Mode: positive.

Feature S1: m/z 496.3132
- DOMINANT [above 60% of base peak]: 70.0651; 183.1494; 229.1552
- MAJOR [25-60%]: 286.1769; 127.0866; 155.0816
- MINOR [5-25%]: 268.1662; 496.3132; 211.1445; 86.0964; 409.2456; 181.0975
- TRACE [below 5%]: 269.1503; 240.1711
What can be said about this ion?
C24H42N5O6+; most likely C24H41N5O6 as [M+H]+. No structure assigned. Likely class: Polypeptides. Observed at 247 s.
Peak formulas, by exact mass: 496.3132 = C24H42N5O6+ (precursor) | 409.2456 = C20H33N4O5+ | 286.1769 = C13H24N3O4+ | 268.1662 = C13H22N3O3+ | 229.1552 = C11H21N2O3+ | 211.1445 = C11H19N2O2+ | 183.1494 = C10H19N2O+ | 181.0975 = C9H13N2O2+ | 155.0816 = C7H11N2O2+ | 127.0866 = C6H11N2O+ | 86.0964 = C5H12N+ | 70.0651 = C4H8N+

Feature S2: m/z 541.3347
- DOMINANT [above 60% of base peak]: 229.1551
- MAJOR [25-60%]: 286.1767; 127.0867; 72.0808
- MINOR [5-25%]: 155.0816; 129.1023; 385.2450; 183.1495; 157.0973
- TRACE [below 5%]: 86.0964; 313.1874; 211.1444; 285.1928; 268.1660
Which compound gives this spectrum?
C25H45N6O7+; most likely C25H44N6O7 as [M+H]+. No structure assigned. Likely class: Polypeptides. Observed at 246 s.
Peak formulas, by exact mass: 385.2450 = C18H33N4O5+ | 313.1874 = C14H25N4O4+ | 286.1767 = C13H24N3O4+ | 229.1551 = C11H21N2O3+ | 211.1444 = C11H19N2O2+ | 183.1495 = C10H19N2O+ | 157.0973 = C7H13N2O2+ | 155.0816 = C7H11N2O2+ | 129.1023 = C6H13N2O+ | 127.0867 = C6H11N2O+ | 86.0964 = C5H12N+ | 72.0808 = C4H10N+

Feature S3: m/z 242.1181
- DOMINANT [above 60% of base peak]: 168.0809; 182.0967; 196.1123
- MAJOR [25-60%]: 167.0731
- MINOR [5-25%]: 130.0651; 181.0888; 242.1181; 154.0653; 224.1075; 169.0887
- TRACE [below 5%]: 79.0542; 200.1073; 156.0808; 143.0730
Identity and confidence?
Ion formula C15H16NO2+; adduct and structure open. Observed at 254 s.
Peak formulas, by exact mass: 242.1181 = C15H16NO2+ (precursor) | 224.1075 = C15H14NO+ | 200.1073 = C13H14NO+ | 196.1123 = C14H14N+ | 182.0967 = C13H12N+ | 181.0888 = C13H11N+• | 168.0809 = C12H10N+ | 167.0731 = C12H9N+• | 156.0808 = C11H10N+ | 154.0653 = C11H8N+ | 130.0651 = C9H8N+ | 79.0542 = C6H7+

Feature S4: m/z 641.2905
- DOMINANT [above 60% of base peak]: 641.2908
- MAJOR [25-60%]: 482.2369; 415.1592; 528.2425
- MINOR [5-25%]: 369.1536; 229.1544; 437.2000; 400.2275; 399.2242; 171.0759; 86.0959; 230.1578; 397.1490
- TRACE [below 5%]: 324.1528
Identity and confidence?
C29H42N6NaO9+; most likely C29H42N6O9 as [M+Na]+. No structure assigned. Observed at 249 s.
Peak formulas, by exact mass: 641.2908 = C29H42N6NaO9+ (precursor) | 528.2425 = C24H35N5NaO7+ | 415.1592 = C18H24N4NaO6+ | 229.1544 = C11H21N2O3+ | 171.0759 = C7H11N2O3+ | 86.0959 = C5H12N+

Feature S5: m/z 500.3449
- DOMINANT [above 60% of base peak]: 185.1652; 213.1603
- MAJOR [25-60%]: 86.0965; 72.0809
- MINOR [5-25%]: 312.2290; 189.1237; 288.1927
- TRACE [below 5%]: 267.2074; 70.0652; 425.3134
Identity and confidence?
C24H46N5O6+; most likely C24H45N5O6 as [M+H]+. No structure assigned. Observed at 254 s.
Peak formulas, by exact mass: 312.2290 = C16H30N3O3+ | 288.1927 = C13H26N3O4+ | 267.2074 = C15H27N2O2+ | 213.1603 = C11H21N2O2+ | 189.1237 = C8H17N2O3+ | 185.1652 = C10H21N2O+ | 86.0965 = C5H12N+ | 72.0809 = C4H10N+
Candidates for C24H45N5O6 [M+H]+, with the chance of each: CC(C)CC(N)C(=O)NC(C(=O)NC(C(=O)NC(CC(C)C)C(=O)NCC(=O)O)C(C)C)C(C)C (in silico), p=0.06 | CCC(C)C(NC(=O)C(N)C(C)C)C(=O)NC(C(=O)NC(C(=O)NCC(=O)O)C(C)CC)C(C)C, p=0.04 | other, p=0.90

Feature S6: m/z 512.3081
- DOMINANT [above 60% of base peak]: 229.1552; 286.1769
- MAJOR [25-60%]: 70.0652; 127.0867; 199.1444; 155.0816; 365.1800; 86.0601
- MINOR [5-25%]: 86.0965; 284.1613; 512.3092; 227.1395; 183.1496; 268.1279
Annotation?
C24H42N5O7+; most likely C24H41N5O7 as [M+H]+. No structure assigned. Likely class: Polypeptides. Observed at 249 s.
Peak formulas, by exact mass: 512.3092 = C24H42N5O7+ (precursor) | 286.1769 = C13H24N3O4+ | 284.1613 = C13H22N3O4+ | 229.1552 = C11H21N2O3+ | 227.1395 = C11H19N2O3+ | 199.1444 = C10H19N2O2+ | 183.1496 = C10H19N2O+ | 155.0816 = C7H11N2O2+ | 127.0867 = C6H11N2O+ | 86.0965 = C5H12N+ | 86.0601 = C4H8NO+ | 70.0652 = C4H8N+

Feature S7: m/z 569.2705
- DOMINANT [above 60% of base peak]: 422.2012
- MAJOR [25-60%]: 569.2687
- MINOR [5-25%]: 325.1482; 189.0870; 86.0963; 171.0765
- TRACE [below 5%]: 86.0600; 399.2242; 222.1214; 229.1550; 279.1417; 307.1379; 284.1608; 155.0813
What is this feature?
C26H38N6NaO7+; most likely C26H38N6O7 as [M+Na]+. No structure assigned. Likely class: Polypeptides. Observed at 254 s.
Peak formulas, by exact mass: 569.2687 = C26H38N6NaO7+ (precursor) | 422.2012 = C17H29N5NaO6+ | 171.0765 = C7H11N2O3+ | 86.0963 = C5H12N+ | 86.0600 = C4H8NO+
Candidates for C26H38N6O7 [M+Na]+, with the chance of each: CC(C)C(NC(=O)C(N)CCC(N)=O)C(=O)NCC(=O)N1CCCC1C(=O)NC(Cc1ccccc1)C(=O)O (in silico), p=0.18 | other, p=0.82

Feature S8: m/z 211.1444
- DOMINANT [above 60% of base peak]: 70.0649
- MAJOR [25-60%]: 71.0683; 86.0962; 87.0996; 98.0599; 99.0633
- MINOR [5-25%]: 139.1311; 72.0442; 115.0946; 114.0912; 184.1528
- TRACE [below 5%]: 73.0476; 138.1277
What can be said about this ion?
Ion formula C11H19N2O2+; adduct and structure open. Likely class: Carboxylic acids and derivatives. May be an in-source fragment. Observed at 242 s.
Peak formulas, by exact mass: 114.0912 = C6H12NO+ | 98.0599 = C5H8NO+ | 86.0962 = C5H12N+ | 72.0442 = C3H6NO+ | 70.0649 = C4H8N+

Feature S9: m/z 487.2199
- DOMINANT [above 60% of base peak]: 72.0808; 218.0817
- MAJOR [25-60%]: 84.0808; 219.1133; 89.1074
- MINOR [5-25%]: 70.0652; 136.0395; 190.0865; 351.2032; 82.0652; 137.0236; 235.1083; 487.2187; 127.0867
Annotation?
C24H31N4O7+; most likely C24H30N4O7 as [M+H]+. No structure assigned. Likely class: Benzene and substituted derivatives. Observed at 245 s.
Peak formulas, by exact mass: 487.2187 = C24H31N4O7+ (precursor) | 351.2032 = C17H27N4O4+ | 235.1083 = C12H15N2O3+ | 219.1133 = C12H15N2O2+ | 218.0817 = C12H12NO3+ | 190.0865 = C11H12NO2+ | 137.0236 = C7H5O3+ | 136.0395 = C7H6NO2+ | 127.0867 = C6H11N2O+ | 89.1074 = C4H13N2+ | 84.0808 = C5H10N+ | 82.0652 = C5H8N+ | 72.0808 = C4H10N+ | 70.0652 = C4H8N+

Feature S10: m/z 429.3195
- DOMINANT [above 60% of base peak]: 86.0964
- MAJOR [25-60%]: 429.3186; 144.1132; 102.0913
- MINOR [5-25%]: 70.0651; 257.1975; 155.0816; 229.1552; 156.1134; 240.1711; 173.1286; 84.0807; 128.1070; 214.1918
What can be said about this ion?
C20H41N6O4+; most likely C20H40N6O4 as [M+H]+. No structure assigned. Observed at 251 s.
Peak formulas, by exact mass: 429.3186 = C20H41N6O4+ (precursor) | 257.1975 = C12H25N4O2+ | 240.1711 = C12H22N3O2+ | 229.1552 = C11H21N2O3+ | 214.1918 = C11H24N3O+ | 173.1286 = C8H17N2O2+ | 156.1134 = C7H14N3O+ | 155.0816 = C7H11N2O2+ | 144.1132 = C6H14N3O+ | 128.1070 = C7H14NO+ | 102.0913 = C5H12NO+ | 86.0964 = C5H12N+ | 84.0807 = C5H10N+ | 70.0651 = C4H8N+
Candidates for C20H40N6O4 [M+H]+, with the chance of each: Acetyl-leucyl-leucyl-argininol, CC(=O)NC(CC(C)C)C(=O)NC(CC(C)C)C(=O)NC(CO)CCCNC(=N)N, p=0.18 | Acetyl-leucyl-isoleucyl-argininol, CCC(C)C(NC(=O)C(CC(C)C)NC(C)=O)C(=O)NC(CO)CCCNC(=N)N, p=0.10 | other, p=0.72

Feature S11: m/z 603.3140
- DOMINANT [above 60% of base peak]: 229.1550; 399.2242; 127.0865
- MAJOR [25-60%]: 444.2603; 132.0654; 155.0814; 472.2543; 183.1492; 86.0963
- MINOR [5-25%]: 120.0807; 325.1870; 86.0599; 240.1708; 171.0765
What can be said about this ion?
C29H43N6O8+; most likely C29H42N6O8 as [M+H]+. No structure assigned. Observed at 246 s.
Peak formulas, by exact mass: 472.2543 = C24H34N5O5+ | 399.2242 = C18H31N4O6+ | 240.1708 = C12H22N3O2+ | 229.1550 = C11H21N2O3+ | 183.1492 = C10H19N2O+ | 171.0765 = C7H11N2O3+ | 155.0814 = C7H11N2O2+ | 132.0654 = C5H10NO3+ | 127.0865 = C6H11N2O+ | 120.0807 = C8H10N+ | 86.0963 = C5H12N+ | 86.0599 = C4H8NO+

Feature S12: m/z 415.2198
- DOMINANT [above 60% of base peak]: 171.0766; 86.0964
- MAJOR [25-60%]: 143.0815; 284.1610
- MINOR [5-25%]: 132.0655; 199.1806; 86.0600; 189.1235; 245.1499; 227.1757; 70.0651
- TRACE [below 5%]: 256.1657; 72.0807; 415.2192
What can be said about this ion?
Ion formula C18H31N4O7+; adduct and structure open. Likely class: Carboxylic acids and derivatives. May be an in-source fragment. Observed at 251 s.
Peak formulas, by exact mass: 415.2192 = C18H31N4O7+ (precursor) | 284.1610 = C13H22N3O4+ | 245.1499 = C11H21N2O4+ | 227.1757 = C12H23N2O2+ | 199.1806 = C11H23N2O+ | 189.1235 = C8H17N2O3+ | 171.0766 = C7H11N2O3+ | 143.0815 = C6H11N2O2+ | 132.0655 = C5H10NO3+ | 86.0964 = C5H12N+ | 86.0600 = C4H8NO+ | 70.0651 = C4H8N+

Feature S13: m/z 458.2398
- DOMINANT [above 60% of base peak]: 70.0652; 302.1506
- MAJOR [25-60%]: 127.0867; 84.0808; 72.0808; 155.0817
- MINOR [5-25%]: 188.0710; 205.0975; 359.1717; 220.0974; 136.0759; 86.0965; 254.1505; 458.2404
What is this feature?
C23H32N5O5+; most likely C23H31N5O5 as [M+H]+. No structure assigned. Likely class: Polypeptides. Observed at 247 s.
Peak formulas, by exact mass: 458.2404 = C23H32N5O5+ (precursor) | 359.1717 = C18H23N4O4+ | 302.1506 = C16H20N3O3+ | 254.1505 = C12H20N3O3+ | 220.0974 = C12H14NO3+ | 205.0975 = C11H13N2O2+ | 188.0710 = C11H10NO2+ | 155.0817 = C7H11N2O2+ | 136.0759 = C8H10NO+ | 127.0867 = C6H11N2O+ | 86.0965 = C5H12N+ | 84.0808 = C5H10N+ | 72.0808 = C4H10N+ | 70.0652 = C4H8N+
Candidates for C23H31N5O5 [M+H]+, with the chance of each: CC(C)C(N)C(=O)NCC(=O)N1CCCC1C(=O)NC(Cc1c[nH]c2ccccc12)C(=O)O (in silico), p=0.20 | other, p=0.80

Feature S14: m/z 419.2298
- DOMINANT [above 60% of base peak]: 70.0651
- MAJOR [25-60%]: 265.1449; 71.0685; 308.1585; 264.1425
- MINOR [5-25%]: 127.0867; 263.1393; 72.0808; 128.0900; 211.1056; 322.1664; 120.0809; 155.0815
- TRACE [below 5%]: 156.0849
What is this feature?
Ion formula C21H31N4O5+; adduct and structure open. May be an in-source fragment. Observed at 241 s.
Peak formulas, by exact mass: 322.1664 = C17H24NO5+ | 263.1393 = C14H19N2O3+ | 155.0815 = C7H11N2O2+ | 127.0867 = C6H11N2O+ | 120.0809 = C8H10N+ | 72.0808 = C4H10N+ | 70.0651 = C4H8N+

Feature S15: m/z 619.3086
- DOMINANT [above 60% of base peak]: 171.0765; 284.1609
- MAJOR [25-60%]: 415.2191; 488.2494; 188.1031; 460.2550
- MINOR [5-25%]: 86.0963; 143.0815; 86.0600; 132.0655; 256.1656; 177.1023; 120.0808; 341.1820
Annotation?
C29H43N6O9+; most likely C29H42N6O9 as [M+H]+. No structure assigned. Likely class: Carboxylic acids and derivatives. Observed at 248 s.
Peak formulas, by exact mass: 488.2494 = C24H34N5O6+ | 415.2191 = C18H31N4O7+ | 284.1609 = C13H22N3O4+ | 256.1656 = C12H22N3O3+ | 188.1031 = C7H14N3O3+ | 177.1023 = C10H13N2O+ | 171.0765 = C7H11N2O3+ | 143.0815 = C6H11N2O2+ | 132.0655 = C5H10NO3+ | 120.0808 = C8H10N+ | 86.0963 = C5H12N+ | 86.0600 = C4H8NO+
Candidates for C29H42N6O9 [M+H]+, with the chance of each: CC(C)CC(NC(=O)CNC(=O)C1CC(O)CN1C(=O)C(Cc1ccccc1)NC(=O)CN)C(=O)N1CC(O)CC1C(=O)O (in silico), p=0.12 | CCC(C)C(NC(=O)CNC(=O)C1CC(O)CN1C(=O)C(Cc1ccccc1)NC(=O)CN)C(=O)N1CC(O)CC1C(=O)O (in silico), p=0.03 | other, p=0.85

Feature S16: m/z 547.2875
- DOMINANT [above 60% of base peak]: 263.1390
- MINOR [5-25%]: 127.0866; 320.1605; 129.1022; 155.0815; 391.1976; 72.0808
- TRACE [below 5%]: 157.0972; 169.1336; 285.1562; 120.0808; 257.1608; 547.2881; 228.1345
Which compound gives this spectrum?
C26H39N6O7+; most likely C26H38N6O7 as [M+H]+. No structure assigned. Likely class: Polypeptides. Observed at 249 s.
Peak formulas, by exact mass: 547.2881 = C26H39N6O7+ (precursor) | 391.1976 = C19H27N4O5+ | 320.1605 = C16H22N3O4+ | 263.1390 = C14H19N2O3+ | 169.1336 = C9H17N2O+ | 157.0972 = C7H13N2O2+ | 155.0815 = C7H11N2O2+ | 129.1022 = C6H13N2O+ | 127.0866 = C6H11N2O+ | 72.0808 = C4H10N+

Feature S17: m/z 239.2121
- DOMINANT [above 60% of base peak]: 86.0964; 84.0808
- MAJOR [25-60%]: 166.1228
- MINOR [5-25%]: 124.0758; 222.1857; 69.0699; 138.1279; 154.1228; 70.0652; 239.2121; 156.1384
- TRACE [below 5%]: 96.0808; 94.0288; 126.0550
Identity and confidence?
Ion formula C14H27N2O+; adduct and structure open. Observed at 250 s.
Peak formulas, by exact mass: 239.2121 = C14H27N2O+ (precursor) | 222.1857 = C14H24NO+ | 166.1228 = C10H16NO+ | 156.1384 = C9H18NO+ | 154.1228 = C9H16NO+ | 138.1279 = C9H16N+ | 124.0758 = C7H10NO+ | 86.0964 = C5H12N+ | 84.0808 = C5H10N+ | 70.0652 = C4H8N+ | 69.0699 = C5H9+

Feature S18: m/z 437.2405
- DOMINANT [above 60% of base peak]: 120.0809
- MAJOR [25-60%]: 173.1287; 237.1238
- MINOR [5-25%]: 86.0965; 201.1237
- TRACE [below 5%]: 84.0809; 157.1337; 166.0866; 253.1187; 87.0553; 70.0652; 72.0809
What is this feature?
C21H33N4O6+; most likely C21H32N4O6 as [M+H]+. No structure assigned. Likely class: Polypeptides. Observed at 253 s.
Peak formulas, by exact mass: 237.1238 = C12H17N2O3+ | 201.1237 = C9H17N2O3+ | 173.1287 = C8H17N2O2+ | 120.0809 = C8H10N+ | 86.0965 = C5H12N+

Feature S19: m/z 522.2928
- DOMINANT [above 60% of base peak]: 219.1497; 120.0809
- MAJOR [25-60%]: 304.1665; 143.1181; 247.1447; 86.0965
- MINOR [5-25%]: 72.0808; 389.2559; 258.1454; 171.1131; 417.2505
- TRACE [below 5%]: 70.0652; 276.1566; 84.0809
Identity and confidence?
C25H40N5O7+; most likely C25H39N5O7 as [M+H]+. No structure assigned. Likely class: Polypeptides. Observed at 239 s.
Peak formulas, by exact mass: 417.2505 = C22H33N4O4+ | 389.2559 = C21H33N4O3+ | 304.1665 = C16H22N3O3+ | 258.1454 = C11H20N3O4+ | 247.1447 = C14H19N2O2+ | 219.1497 = C13H19N2O+ | 171.1131 = C8H15N2O2+ | 143.1181 = C7H15N2O+ | 120.0809 = C8H10N+ | 86.0965 = C5H12N+ | 72.0808 = C4H10N+ | 70.0652 = C4H8N+

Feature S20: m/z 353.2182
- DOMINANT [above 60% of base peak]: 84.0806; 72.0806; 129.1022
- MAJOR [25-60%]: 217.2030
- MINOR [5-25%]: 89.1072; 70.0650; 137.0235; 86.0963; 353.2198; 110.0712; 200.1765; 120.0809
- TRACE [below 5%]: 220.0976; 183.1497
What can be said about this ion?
C17H29N4O4+; most likely C17H28N4O4 as [M+H]+. No structure assigned. Likely class: Carboxylic acids and derivatives. Observed at 247 s.
Peak formulas, by exact mass: 353.2198 = C17H29N4O4+ (precursor) | 220.0976 = C12H14NO3+ | 217.2030 = C10H25N4O+ | 200.1765 = C10H22N3O+ | 183.1497 = C10H19N2O+ | 137.0235 = C7H5O3+ | 129.1022 = C6H13N2O+ | 120.0809 = C8H10N+ | 110.0712 = C5H8N3+ | 89.1072 = C4H13N2+ | 86.0963 = C5H12N+ | 84.0806 = C5H10N+ | 72.0806 = C4H10N+ | 70.0650 = C4H8N+
Candidates for C17H28N4O4 [M+H]+, with the chance of each: NCCCCNC(=O)C(N)CCCCNC(=O)c1cccc(O)c1O (in silico), p=0.13 | other, p=0.87

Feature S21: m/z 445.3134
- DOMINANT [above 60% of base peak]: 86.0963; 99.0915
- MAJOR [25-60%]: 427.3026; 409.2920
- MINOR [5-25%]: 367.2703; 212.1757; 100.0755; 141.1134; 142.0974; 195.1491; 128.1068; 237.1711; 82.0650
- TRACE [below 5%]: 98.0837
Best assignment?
C20H41N6O5+; most likely C20H40N6O5 as [M+H]+. No structure assigned. Likely class: Carboxylic acids and derivatives. Observed at 248 s.
Peak formulas, by exact mass: 427.3026 = C20H39N6O4+ | 409.2920 = C20H37N6O3+ | 367.2703 = C19H35N4O3+ | 237.1711 = C12H21N4O+ | 212.1757 = C11H22N3O+ | 195.1491 = C11H19N2O+ | 142.0974 = C6H12N3O+ | 141.1134 = C6H13N4+ | 128.1068 = C7H14NO+ | 100.0755 = C5H10NO+ | 99.0915 = C5H11N2+ | 86.0963 = C5H12N+ | 82.0650 = C5H8N+

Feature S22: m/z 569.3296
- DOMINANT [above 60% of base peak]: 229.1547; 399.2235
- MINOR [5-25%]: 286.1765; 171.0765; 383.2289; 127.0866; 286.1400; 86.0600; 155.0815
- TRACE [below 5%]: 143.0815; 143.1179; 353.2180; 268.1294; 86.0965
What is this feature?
C26H45N6O8+; most likely C26H44N6O8 as [M+H]+. No structure assigned. Observed at 240 s.
Peak formulas, by exact mass: 399.2235 = C18H31N4O6+ | 383.2289 = C18H31N4O5+ | 286.1765 = C13H24N3O4+ | 286.1400 = C12H20N3O5+ | 229.1547 = C11H21N2O3+ | 171.0765 = C7H11N2O3+ | 155.0815 = C7H11N2O2+ | 143.1179 = C7H15N2O+ | 143.0815 = C6H11N2O2+ | 127.0866 = C6H11N2O+ | 86.0600 = C4H8NO+

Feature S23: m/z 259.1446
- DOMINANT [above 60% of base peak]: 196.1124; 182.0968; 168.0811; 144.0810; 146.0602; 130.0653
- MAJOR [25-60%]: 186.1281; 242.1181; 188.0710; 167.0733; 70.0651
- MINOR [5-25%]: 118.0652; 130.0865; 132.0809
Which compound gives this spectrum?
C15H19N2O2+; most likely C15H18N2O2 as [M+H]+. No structure assigned. Observed at 254 s.
Peak formulas, by exact mass: 242.1181 = C15H16NO2+ | 196.1124 = C14H14N+ | 188.0710 = C11H10NO2+ | 186.1281 = C13H16N+ | 182.0968 = C13H12N+ | 168.0811 = C12H10N+ | 167.0733 = C12H9N+• | 146.0602 = C9H8NO+ | 144.0810 = C10H10N+ | 132.0809 = C9H10N+ | 130.0865 = C6H12NO2+ | 130.0653 = C9H8N+ | 118.0652 = C8H8N+ | 70.0651 = C4H8N+
Candidates for C15H18N2O2 [M+H]+, with the chance of each: CCCC1NC(C(=O)O)Cc2c1[nH]c1ccccc21, p=0.29 | CCC1(C)NC(C(=O)O)Cc2c1[nH]c1ccccc21, p=0.09 | CC(C)C1NC(C(=O)O)Cc2c1[nH]c1ccccc21, p=0.05 | other, p=0.57

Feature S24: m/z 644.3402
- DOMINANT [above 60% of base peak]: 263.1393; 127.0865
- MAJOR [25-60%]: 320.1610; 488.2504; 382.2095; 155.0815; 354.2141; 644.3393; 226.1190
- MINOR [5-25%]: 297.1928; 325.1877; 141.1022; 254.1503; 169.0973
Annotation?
C31H46N7O8+; most likely C31H45N7O8 as [M+H]+. No structure assigned. Likely class: Polypeptides. Observed at 249 s.
Peak formulas, by exact mass: 644.3393 = C31H46N7O8+ (precursor) | 488.2504 = C24H34N5O6+ | 382.2095 = C17H28N5O5+ | 354.2141 = C16H28N5O4+ | 325.1877 = C15H25N4O4+ | 297.1928 = C14H25N4O3+ | 263.1393 = C14H19N2O3+ | 254.1503 = C12H20N3O3+ | 226.1190 = C10H16N3O3+ | 169.0973 = C8H13N2O2+ | 155.0815 = C7H11N2O2+ | 141.1022 = C7H13N2O+ | 127.0865 = C6H11N2O+
Candidates for C31H45N7O8 [M+H]+, with the chance of each: CC(NC(=O)C1CCCN1C(=O)CNC(=O)C(N)C(C)C)C(=O)NCC(=O)N1CCCC1C(=O)NC(Cc1ccccc1)C(=O)O (in silico), p=0.19 | other, p=0.81

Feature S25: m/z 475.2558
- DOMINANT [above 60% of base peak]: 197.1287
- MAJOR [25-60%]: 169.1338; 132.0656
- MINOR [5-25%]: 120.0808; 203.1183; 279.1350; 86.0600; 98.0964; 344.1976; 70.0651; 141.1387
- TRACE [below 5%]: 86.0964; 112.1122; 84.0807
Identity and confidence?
C24H35N4O6+; most likely C24H34N4O6 as [M+H]+. No structure assigned. Observed at 241 s.
Peak formulas, by exact mass: 344.1976 = C19H26N3O3+ | 279.1350 = C14H19N2O4+ | 203.1183 = C12H15N2O+ | 197.1287 = C10H17N2O2+ | 169.1338 = C9H17N2O+ | 141.1387 = C8H17N2+ | 132.0656 = C5H10NO3+ | 120.0808 = C8H10N+ | 98.0964 = C6H12N+ | 86.0964 = C5H12N+ | 86.0600 = C4H8NO+ | 70.0651 = C4H8N+

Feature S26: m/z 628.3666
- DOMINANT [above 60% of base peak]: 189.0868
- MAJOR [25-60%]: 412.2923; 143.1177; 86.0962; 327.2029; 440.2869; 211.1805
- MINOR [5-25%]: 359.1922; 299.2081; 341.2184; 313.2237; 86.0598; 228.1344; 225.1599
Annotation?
C28H50N7O9+; most likely C28H49N7O9 as [M+H]+. No structure assigned. Observed at 243 s.
Peak formulas, by exact mass: 359.1922 = C15H27N4O6+ | 313.2237 = C15H29N4O3+ | 299.2081 = C14H27N4O3+ | 228.1344 = C10H18N3O3+ | 225.1599 = C12H21N2O2+ | 211.1805 = C12H23N2O+ | 189.0868 = C7H13N2O4+ | 143.1177 = C7H15N2O+ | 86.0962 = C5H12N+ | 86.0598 = C4H8NO+

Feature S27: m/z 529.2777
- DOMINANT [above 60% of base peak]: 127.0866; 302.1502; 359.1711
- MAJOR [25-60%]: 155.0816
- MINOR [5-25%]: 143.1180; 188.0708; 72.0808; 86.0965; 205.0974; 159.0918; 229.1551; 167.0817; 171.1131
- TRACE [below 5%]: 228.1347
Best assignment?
C26H37N6O6+; most likely C26H36N6O6 as [M+H]+. No structure assigned. Likely class: Polypeptides. Observed at 255 s.
Peak formulas, by exact mass: 359.1711 = C18H23N4O4+ | 302.1502 = C16H20N3O3+ | 229.1551 = C11H21N2O3+ | 228.1347 = C10H18N3O3+ | 205.0974 = C11H13N2O2+ | 188.0708 = C11H10NO2+ | 171.1131 = C8H15N2O2+ | 167.0817 = C8H11N2O2+ | 159.0918 = C10H11N2+ | 155.0816 = C7H11N2O2+ | 143.1180 = C7H15N2O+ | 127.0866 = C6H11N2O+ | 86.0965 = C5H12N+ | 72.0808 = C4H10N+
Candidates for C26H36N6O6 [M+H]+, with the chance of each: CC(N)C(=O)NC(C(=O)NCC(=O)N1CCCC1C(=O)NC(Cc1c[nH]c2ccccc12)C(=O)O)C(C)C (in silico), p=0.11 | other, p=0.89

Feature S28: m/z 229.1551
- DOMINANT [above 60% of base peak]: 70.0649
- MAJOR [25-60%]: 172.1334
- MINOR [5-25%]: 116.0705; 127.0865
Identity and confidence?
C11H21N2O3+; most likely C11H20N2O3 as [M+H]+. No structure assigned. Observed at 242 s.
Peak formulas, by exact mass: 172.1334 = C9H18NO2+ | 127.0865 = C6H11N2O+ | 116.0705 = C5H10NO2+ | 70.0649 = C4H8N+
Candidates for C11H20N2O3 [M+H]+, with the chance of each: CC(C)COC(=O)C1CCCN1C(=O)CN, p=0.14 | other, p=0.86

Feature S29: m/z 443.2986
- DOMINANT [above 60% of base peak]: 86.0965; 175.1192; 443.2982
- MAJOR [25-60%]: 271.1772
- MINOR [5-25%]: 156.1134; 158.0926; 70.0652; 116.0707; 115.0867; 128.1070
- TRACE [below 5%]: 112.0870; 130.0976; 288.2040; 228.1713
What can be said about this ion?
C20H39N6O5+; most likely C20H38N6O5 as [M+H]+. No structure assigned. Observed at 254 s.
Peak formulas, by exact mass: 443.2982 = C20H39N6O5+ (precursor) | 271.1772 = C12H23N4O3+ | 175.1192 = C6H15N4O2+ | 158.0926 = C6H12N3O2+ | 156.1134 = C7H14N3O+ | 128.1070 = C7H14NO+ | 116.0707 = C5H10NO2+ | 115.0867 = C5H11N2O+ | 112.0870 = C5H10N3+ | 86.0965 = C5H12N+ | 70.0652 = C4H8N+
Candidates for C20H38N6O5 [M+H]+, with the chance of each: Leupeptin acid, CC(=O)NC(CC(C)C)C(=O)NC(CC(C)C)C(=O)NC(CCCN=C(N)N)C(=O)O, p=0.30 | other, p=0.70

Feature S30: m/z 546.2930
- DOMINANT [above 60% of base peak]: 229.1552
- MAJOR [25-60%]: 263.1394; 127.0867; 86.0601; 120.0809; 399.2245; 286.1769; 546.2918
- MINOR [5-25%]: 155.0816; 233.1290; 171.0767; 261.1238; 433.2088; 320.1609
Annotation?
C27H40N5O7+; most likely C27H39N5O7 as [M+H]+. No structure assigned. Observed at 252 s.
Peak formulas, by exact mass: 546.2918 = C27H40N5O7+ (precursor) | 433.2088 = C21H29N4O6+ | 399.2245 = C18H31N4O6+ | 320.1609 = C16H22N3O4+ | 286.1769 = C13H24N3O4+ | 263.1394 = C14H19N2O3+ | 261.1238 = C14H17N2O3+ | 233.1290 = C13H17N2O2+ | 229.1552 = C11H21N2O3+ | 171.0767 = C7H11N2O3+ | 155.0816 = C7H11N2O2+ | 127.0867 = C6H11N2O+ | 120.0809 = C8H10N+ | 86.0601 = C4H8NO+

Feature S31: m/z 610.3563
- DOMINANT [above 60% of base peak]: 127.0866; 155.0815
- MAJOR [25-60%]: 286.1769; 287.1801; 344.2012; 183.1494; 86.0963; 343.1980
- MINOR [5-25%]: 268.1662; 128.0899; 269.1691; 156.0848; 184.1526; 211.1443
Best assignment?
C28H48N7O8+; most likely C28H47N7O8 as [M+H]+. No structure assigned. Observed at 248 s.
Peak formulas, by exact mass: 343.1980 = C15H27N4O5+ | 287.1801 = C22H23+ | 268.1662 = C13H22N3O3+ | 211.1443 = C11H19N2O2+ | 183.1494 = C10H19N2O+ | 155.0815 = C7H11N2O2+ | 127.0866 = C6H11N2O+ | 86.0963 = C5H12N+

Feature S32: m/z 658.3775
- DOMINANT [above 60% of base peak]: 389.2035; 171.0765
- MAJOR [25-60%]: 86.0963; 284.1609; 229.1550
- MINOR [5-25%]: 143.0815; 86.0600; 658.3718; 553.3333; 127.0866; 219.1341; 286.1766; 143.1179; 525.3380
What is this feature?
C29H52N7O10+; most likely C29H51N7O10 as [M+H]+. No structure assigned. Likely class: Carboxylic acids and derivatives. Observed at 252 s.
Peak formulas, by exact mass: 658.3718 = C29H52N7O10+ (precursor) | 553.3333 = C26H45N6O7+ | 389.2035 = C16H29N4O7+ | 229.1550 = C11H21N2O3+ | 219.1341 = C9H19N2O4+ | 171.0765 = C7H11N2O3+ | 143.1179 = C7H15N2O+ | 143.0815 = C6H11N2O2+ | 127.0866 = C6H11N2O+ | 86.0963 = C5H12N+ | 86.0600 = C4H8NO+

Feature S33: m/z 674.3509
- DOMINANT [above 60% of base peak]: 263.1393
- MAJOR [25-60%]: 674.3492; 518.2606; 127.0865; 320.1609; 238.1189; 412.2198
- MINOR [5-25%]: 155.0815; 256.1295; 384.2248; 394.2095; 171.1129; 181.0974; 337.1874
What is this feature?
C32H48N7O9+; most likely C32H47N7O9 as [M+H]+. No structure assigned. Likely class: Polypeptides. Observed at 251 s.
Peak formulas, by exact mass: 674.3492 = C32H48N7O9+ (precursor) | 518.2606 = C25H36N5O7+ | 412.2198 = C18H30N5O6+ | 394.2095 = C18H28N5O5+ | 384.2248 = C17H30N5O5+ | 337.1874 = C16H25N4O4+ | 263.1393 = C14H19N2O3+ | 256.1295 = C11H18N3O4+ | 238.1189 = C11H16N3O3+ | 181.0974 = C9H13N2O2+ | 171.1129 = C8H15N2O2+ | 155.0815 = C7H11N2O2+ | 127.0865 = C6H11N2O+
Candidates for C32H47N7O9 [M+H]+, with the chance of each: CC(C)C(N)C(=O)NCC(=O)N1CCCC1C(=O)NC(C(=O)NCC(=O)N1CCCC1C(=O)NC(Cc1ccccc1)C(=O)O)C(C)O (in silico), p=0.17 | other, p=0.83

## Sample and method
Organism or sample type: Burkholderia
Instrument: Orbitrap ID-X
Method: Orbitrap ID-X LC-MS/MS
Extract: butanol
Medium: 2S4G
Dataset: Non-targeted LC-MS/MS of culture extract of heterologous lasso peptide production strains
